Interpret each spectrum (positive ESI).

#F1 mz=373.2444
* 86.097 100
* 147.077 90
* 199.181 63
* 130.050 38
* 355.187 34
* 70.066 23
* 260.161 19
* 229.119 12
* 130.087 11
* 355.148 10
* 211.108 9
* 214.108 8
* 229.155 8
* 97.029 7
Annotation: C17H33N4O5+; most likely C17H32N4O5 as [M+H]+. No structure assigned. RT = 6.0 min.
Assigned peaks: m/z 70.066 C4H8N+; m/z 86.097 C5H12N+; m/z 97.029 C5H5O2+; m/z 130.050 C5H8NO3+; m/z 130.087 C6H12NO2+; m/z 147.077 C5H11N2O3+; m/z 199.181 C11H23N2O+; m/z 211.108 C10H15N2O3+; m/z 214.108 C10H16NO4+; m/z 229.119 C10H17N2O4+; m/z 229.155 C11H21N2O3+; m/z 260.161 C11H22N3O4+

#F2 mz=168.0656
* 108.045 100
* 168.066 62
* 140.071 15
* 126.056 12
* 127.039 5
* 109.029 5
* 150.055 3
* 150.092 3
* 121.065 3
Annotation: C8H10NO3+; most likely C8H9NO3 as [M+H]+. No structure assigned. RT = 6.0 min.
Possible structures for C8H9NO3 [M+H]+ (probability): 3-Hydroxyacetaminophen, CC(=O)Nc1ccc(O)c(O)c1 0.25; N-(1-hydroxy-4-oxocyclohexa-2,5-dien-1-yl)acetamide, CC(=O)NC1(O)C=CC(=O)C=C1 0.03; other 0.72
Assigned peaks: m/z 108.045 C6H6NO+ (loss of C2H4O2); m/z 109.029 C6H5O2+ (loss of C2H5NO); m/z 126.056 C6H8NO2+ (loss of C2H2O); m/z 127.039 C6H7O3+ (loss of C2H3N); m/z 140.071 C7H10NO2+ (loss of CO); m/z 168.066 precursor

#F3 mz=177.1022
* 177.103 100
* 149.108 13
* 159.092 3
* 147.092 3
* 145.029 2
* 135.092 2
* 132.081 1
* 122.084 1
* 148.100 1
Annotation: The ion is C10H13N2O+. RT = 6.0 min.
Assigned peaks: m/z 132.081 C9H10N+ (loss of CH3NO); m/z 135.092 C8H11N2+ (loss of C2H2O); m/z 147.092 C9H11N2+ (loss of CH2O); m/z 149.108 C9H13N2+ (loss of CO); m/z 159.092 C10H11N2+ (loss of H2O); m/z 177.103 precursor

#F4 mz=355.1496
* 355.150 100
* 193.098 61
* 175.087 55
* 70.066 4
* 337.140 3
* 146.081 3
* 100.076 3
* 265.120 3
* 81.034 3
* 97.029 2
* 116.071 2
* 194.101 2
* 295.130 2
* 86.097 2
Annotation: C16H23N2O7+; most likely C16H22N2O7 as [M+H]+. No structure assigned. RT = 6.0 min.
Assigned peaks: m/z 70.066 C4H8N+; m/z 81.034 C5H5O+; m/z 97.029 C5H5O2+; m/z 100.076 C5H10NO+; m/z 146.081 C6H12NO3+; m/z 175.087 C10H11N2O+; m/z 193.098 C10H13N2O2+; m/z 265.120 C13H17N2O4+ (loss of C3H6O3); m/z 337.140 C16H21N2O6+ (loss of H2O); m/z 355.150 precursor

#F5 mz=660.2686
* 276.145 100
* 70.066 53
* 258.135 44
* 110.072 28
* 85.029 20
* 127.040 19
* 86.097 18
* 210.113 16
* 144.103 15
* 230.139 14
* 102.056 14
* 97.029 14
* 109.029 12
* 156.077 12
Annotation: C26H46NO18+; most likely C26H45NO18 as [M+H]+. No structure assigned. RT = 6.0 min.
Assigned peaks: m/z 70.066 C4H8N+; m/z 85.029 C4H5O2+; m/z 86.097 C5H12N+; m/z 97.029 C5H5O2+; m/z 102.056 C4H8NO2+; m/z 109.029 C6H5O2+; m/z 127.040 C6H7O3+; m/z 144.103 C7H14NO2+; m/z 210.113 C11H16NO3+; m/z 230.139 C11H20NO4+; m/z 258.135 C12H20NO5+; m/z 276.145 C12H22NO6+

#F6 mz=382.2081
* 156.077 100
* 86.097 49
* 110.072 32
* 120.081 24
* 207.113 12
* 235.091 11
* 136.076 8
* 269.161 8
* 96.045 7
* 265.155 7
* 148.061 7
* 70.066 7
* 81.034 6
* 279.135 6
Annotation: C17H28N5O5+; most likely C17H27N5O5 as [M+H]+. No structure assigned. RT = 6.0 min.
Assigned peaks: m/z 70.066 C4H8N+; m/z 81.034 C5H5O+; m/z 86.097 C5H12N+; m/z 96.045 C5H6NO+; m/z 110.072 C5H8N3+; m/z 120.081 C8H10N+; m/z 136.076 C8H10NO+; m/z 148.061 C5H10NO4+; m/z 156.077 C6H10N3O2+; m/z 207.113 C11H15N2O2+; m/z 265.155 C14H21N2O3+; m/z 269.161 C12H21N4O3+; m/z 279.135 C14H19N2O4+

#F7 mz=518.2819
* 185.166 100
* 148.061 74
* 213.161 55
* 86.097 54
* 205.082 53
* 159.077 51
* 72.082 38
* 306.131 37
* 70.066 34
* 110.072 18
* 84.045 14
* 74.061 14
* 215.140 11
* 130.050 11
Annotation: C22H40N5O9+; most likely C22H39N5O9 as [M+H]+. No structure assigned. Class: Polypeptides. RT = 6.0 min.
Assigned peaks: m/z 70.066 C4H8N+; m/z 72.082 C4H10N+; m/z 74.061 C3H8NO+; m/z 84.045 C4H6NO+; m/z 86.097 C5H12N+; m/z 110.072 C5H8N3+; m/z 130.050 C5H8NO3+; m/z 148.061 C5H10NO4+; m/z 159.077 C6H11N2O3+; m/z 185.166 C10H21N2O+; m/z 205.082 C7H13N2O5+; m/z 213.161 C11H21N2O2+; m/z 215.140 C10H19N2O3+; m/z 306.131 C11H20N3O7+

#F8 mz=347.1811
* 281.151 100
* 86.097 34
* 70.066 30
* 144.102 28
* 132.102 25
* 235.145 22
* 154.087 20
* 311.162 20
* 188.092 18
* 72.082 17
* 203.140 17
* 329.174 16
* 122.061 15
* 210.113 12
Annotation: Ion formula probably C15H27N2O7+. This ion alone may not settle the call. RT = 6.0 min.
Assigned peaks: m/z 70.066 C4H8N+; m/z 72.082 C4H10N+; m/z 86.097 C5H12N+; m/z 122.061 C7H8NO+; m/z 132.102 C6H14NO2+; m/z 144.102 C7H14NO2+; m/z 154.087 C8H12NO2+; m/z 188.092 C8H14NO4+; m/z 203.140 C9H19N2O3+; m/z 210.113 C11H16NO3+; m/z 235.145 C13H19N2O2+; m/z 281.151 C14H21N2O4+ (loss of CH6O3); m/z 311.162 C15H23N2O5+ (loss of 2 H2O)

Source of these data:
Source given for the study: cereal vinegar sediment (food)
Mass spectrometer: Q Exactive HF-X
Extract: 80% methanol
Material: cereal vinegar sediment
Method: positive mode, HSS T3, Q Exactive HF-X
Dataset: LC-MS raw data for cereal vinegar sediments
Keywords: cereal vinegar sediment, LC-MS
Repository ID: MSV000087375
